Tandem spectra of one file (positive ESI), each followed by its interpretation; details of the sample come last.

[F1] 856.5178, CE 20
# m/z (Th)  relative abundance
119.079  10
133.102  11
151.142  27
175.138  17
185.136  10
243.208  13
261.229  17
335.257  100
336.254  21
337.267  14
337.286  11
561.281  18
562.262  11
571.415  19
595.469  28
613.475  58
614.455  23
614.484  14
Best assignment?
Level 4: C45H78NO12S+. Elutes at 3.2 min.
Assigned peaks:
  614.484 C35H68NO5S+
  595.469 C39H63O4+
  571.415 C36H59O3S+
  336.254 C20H34NO3+
  335.257 C21H35O3+
  185.136 C11H21S+

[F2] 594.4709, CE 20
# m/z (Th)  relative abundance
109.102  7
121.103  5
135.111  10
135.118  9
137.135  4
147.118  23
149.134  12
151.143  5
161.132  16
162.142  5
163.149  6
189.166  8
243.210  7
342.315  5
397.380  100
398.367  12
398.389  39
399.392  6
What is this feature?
Formula C35H60O6, ion [M+NH4]+. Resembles Daucosterol (CCC(CCC(C)C1CCC2C3CC=C4CC(OC5OC(CO)C(O)C(O)C5O)CCC4(C)C3CCC12C)C(C)C) but not peak for peak; possibly an isomer. (Lipids and lipid-like molecules / Steroids and steroid derivatives). Elutes at 3.4 min.
Assigned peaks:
  398.389 C29H50+•
  397.380 C29H49+
  243.210 C18H27+
  163.149 C12H19+
  161.132 C12H17+
  147.118 C11H15+
  109.102 C8H13+

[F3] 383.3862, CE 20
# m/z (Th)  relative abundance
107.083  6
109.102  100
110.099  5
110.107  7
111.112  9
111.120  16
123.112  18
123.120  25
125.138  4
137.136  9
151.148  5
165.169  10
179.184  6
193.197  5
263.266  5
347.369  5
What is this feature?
The ion is C25H51O2+. Confidence 0.91. Elutes at 3.4 min.
Assigned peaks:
  347.369 C25H47+
  151.148 C11H19+
  109.102 C8H13+

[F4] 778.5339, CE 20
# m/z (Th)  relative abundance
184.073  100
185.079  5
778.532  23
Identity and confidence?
PC 36:6, C44H76NO8P, [M+H]+; phosphatidylcholine by its class-specific fragments. Elutes at 3.6 min.
Assigned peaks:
  778.532 C44H77NO8P+ (precursor)
  184.073 C5H15NO4P+

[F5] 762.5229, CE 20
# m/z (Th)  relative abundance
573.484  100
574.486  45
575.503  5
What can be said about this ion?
The ion is C40H77NO10P+. Class: Glycerophospholipids. Confidence 0.98. Elutes at 3.6 min.
Assigned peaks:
  575.503 C37H67O4+
  573.484 C37H65O4+

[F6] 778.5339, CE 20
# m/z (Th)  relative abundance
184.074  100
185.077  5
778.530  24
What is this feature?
Lipid: PC 36:6 (C44H76NO8P, [M+H]+). Elutes at 3.7 min.
Assigned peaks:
  778.530 C44H77NO8P+ (precursor)
  184.074 C5H15NO4P+

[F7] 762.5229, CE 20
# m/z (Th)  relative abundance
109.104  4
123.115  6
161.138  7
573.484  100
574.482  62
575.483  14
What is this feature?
The ion is C40H77NO10P+. Class: Glycerophospholipids. Confidence 0.98. Elutes at 3.7 min.
Assigned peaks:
  574.482 C36H64NO4+
  573.484 C37H65O4+

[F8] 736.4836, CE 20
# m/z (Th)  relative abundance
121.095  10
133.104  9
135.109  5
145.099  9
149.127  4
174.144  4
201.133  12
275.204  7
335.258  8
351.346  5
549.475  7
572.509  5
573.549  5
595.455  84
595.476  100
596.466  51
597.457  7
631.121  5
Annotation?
Level 3: PE 36:6 | C41H70NO8P | [M+H]+. Elutes at 3.7 min.
Assigned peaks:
  595.476 C39H63O4+
  335.258 C21H35O3+

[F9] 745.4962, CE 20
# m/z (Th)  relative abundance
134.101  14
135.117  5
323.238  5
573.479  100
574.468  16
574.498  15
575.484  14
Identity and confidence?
Likely formula C40H73O10P ([M+H]+, ion C40H74O10P+). Class: Glycerophospholipids. Confidence 0.92. Elutes at 3.7 min.
Assigned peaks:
  574.498 C37H66O4+•
  323.238 C23H31O+

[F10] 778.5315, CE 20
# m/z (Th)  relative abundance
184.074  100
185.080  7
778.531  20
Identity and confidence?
PC 36:6, C44H76NO8P, [M+H]+; phosphatidylcholine by its class-specific fragments. Elutes at 3.7 min.
Assigned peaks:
  778.531 C44H77NO8P+ (precursor)
  184.074 C5H15NO4P+

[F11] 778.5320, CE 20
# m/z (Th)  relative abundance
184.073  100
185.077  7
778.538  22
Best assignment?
Level 3: PC 36:6 | C44H76NO8P | [M+H]+. Elutes at 3.7 min.
Assigned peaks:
  778.538 C44H77NO8P+ (precursor)
  184.073 C5H15NO4P+

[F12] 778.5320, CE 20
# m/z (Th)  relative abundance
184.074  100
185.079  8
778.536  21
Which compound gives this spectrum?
Fragments are those of a phosphatidylcholine. Mass fits PC 36:6, C44H76NO8P, as [M+H]+. Elutes at 3.7 min.
Assigned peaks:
  778.536 C44H77NO8P+ (precursor)
  184.074 C5H15NO4P+

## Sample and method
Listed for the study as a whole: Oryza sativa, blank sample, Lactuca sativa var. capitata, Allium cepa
Mass spectrometer: Waters Xevo G2 Q-Tof
Run details: tissue: leaf; organism: Laurus nobilis
Data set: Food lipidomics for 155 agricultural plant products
